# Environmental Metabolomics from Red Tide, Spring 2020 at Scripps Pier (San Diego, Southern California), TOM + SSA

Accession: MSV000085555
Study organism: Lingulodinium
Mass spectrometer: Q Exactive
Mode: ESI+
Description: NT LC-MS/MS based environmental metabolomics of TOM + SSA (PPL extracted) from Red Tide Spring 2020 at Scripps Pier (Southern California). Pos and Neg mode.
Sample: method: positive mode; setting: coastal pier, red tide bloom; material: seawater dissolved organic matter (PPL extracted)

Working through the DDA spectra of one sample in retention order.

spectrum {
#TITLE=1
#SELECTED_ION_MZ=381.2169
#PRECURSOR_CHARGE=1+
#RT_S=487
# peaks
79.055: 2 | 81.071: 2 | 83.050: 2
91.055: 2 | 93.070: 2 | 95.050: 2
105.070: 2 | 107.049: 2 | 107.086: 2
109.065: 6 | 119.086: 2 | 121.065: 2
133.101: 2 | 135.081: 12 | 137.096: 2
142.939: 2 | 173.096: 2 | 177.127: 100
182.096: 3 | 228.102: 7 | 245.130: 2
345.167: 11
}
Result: Likely formula C23H28N2O3 ([M+H]+, ion C23H29N2O3+). (p = 0.79).
Assigned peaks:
228.102 C14H14NO2+
177.127 C12H17O+
135.081 C9H11O+
109.065 C7H9O+

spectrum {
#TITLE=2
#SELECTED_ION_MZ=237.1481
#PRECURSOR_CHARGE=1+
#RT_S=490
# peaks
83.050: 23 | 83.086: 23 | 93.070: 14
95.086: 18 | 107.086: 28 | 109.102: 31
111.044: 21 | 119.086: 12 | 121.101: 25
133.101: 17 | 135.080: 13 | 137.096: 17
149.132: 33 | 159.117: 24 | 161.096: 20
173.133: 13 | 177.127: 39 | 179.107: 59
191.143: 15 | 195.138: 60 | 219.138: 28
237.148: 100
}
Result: Likely formula C14H20O3 ([M+H]+, ion C14H21O3+). (p = 0.78).
Assigned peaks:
237.148 precursor
219.138 C14H19O2+
195.138 C12H19O2+
191.143 C13H19O+
179.107 C11H15O2+
177.127 C12H17O+
173.133 C13H17+
161.096 C11H13O+
159.117 C12H15+
149.132 C11H17+
137.096 C9H13O+
135.080 C9H11O+
133.101 C10H13+
121.101 C9H13+
119.086 C9H11+
111.044 C6H7O2+
109.102 C8H13+
107.086 C8H11+
95.086 C7H11+
93.070 C7H9+
83.086 C6H11+
83.050 C5H7O+

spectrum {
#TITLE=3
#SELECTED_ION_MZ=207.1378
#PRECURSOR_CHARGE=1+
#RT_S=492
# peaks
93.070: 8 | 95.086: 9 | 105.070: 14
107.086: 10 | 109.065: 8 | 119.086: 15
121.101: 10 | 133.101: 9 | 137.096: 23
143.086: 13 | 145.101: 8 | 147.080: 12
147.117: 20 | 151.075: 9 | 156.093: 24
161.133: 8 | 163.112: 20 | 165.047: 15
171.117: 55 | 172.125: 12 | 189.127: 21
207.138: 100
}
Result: Likely formula C13H18O2 ([M+H]+, ion C13H19O2+). (p = 0.77).
Assigned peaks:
207.138 precursor
189.127 C13H17O+
172.125 C13H16+•
171.117 C13H15+
163.112 C11H15O+
161.133 C12H17+
156.093 C12H12+•
151.075 C9H11O2+
147.117 C11H15+
147.080 C10H11O+
145.101 C11H13+
143.086 C11H11+
137.096 C9H13O+
133.101 C10H13+
121.101 C9H13+
119.086 C9H11+
109.065 C7H9O+
107.086 C8H11+
105.070 C8H9+
95.086 C7H11+
93.070 C7H9+

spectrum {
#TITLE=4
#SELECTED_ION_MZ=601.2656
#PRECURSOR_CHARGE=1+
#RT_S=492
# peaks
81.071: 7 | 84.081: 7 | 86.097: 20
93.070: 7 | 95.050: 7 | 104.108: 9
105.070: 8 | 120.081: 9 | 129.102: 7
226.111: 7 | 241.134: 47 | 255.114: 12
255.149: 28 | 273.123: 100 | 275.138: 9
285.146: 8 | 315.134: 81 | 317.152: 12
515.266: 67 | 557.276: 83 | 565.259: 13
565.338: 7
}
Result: Likely formula C33H36N4O7 ([M+H]+, ion C33H37N4O7+). (p = 0.95).
Assigned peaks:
557.276 C32H37N4O5+
515.266 C30H35N4O4+
315.134 C17H19N2O4+
285.146 C13H21N2O5+
273.123 C15H17N2O3+
255.149 C16H19N2O+
255.114 C15H15N2O2+
241.134 C15H17N2O+
105.070 C8H9+
104.108 C5H14NO+
95.050 C6H7O+
93.070 C7H9+
86.097 C5H12N+
84.081 C5H10N+
81.071 C6H9+

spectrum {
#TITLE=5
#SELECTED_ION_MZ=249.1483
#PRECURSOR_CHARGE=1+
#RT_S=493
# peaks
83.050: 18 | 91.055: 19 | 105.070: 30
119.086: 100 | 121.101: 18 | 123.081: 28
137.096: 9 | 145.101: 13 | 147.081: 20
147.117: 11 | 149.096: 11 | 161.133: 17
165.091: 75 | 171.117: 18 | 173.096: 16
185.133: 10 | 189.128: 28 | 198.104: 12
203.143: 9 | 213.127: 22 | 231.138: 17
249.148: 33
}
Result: Likely formula C15H20O3 ([M+H]+, ion C15H21O3+). (p = 0.77).
Assigned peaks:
249.148 precursor
231.138 C15H19O2+
213.127 C15H17O+
203.143 C14H19O+
198.104 C14H14O+•
189.128 C13H17O+
185.133 C14H17+
173.096 C12H13O+
171.117 C13H15+
165.091 C10H13O2+
161.133 C12H17+
149.096 C10H13O+
147.117 C11H15+
147.081 C10H11O+
145.101 C11H13+
137.096 C9H13O+
123.081 C8H11O+
121.101 C9H13+
119.086 C9H11+
105.070 C8H9+
91.055 C7H7+
83.050 C5H7O+
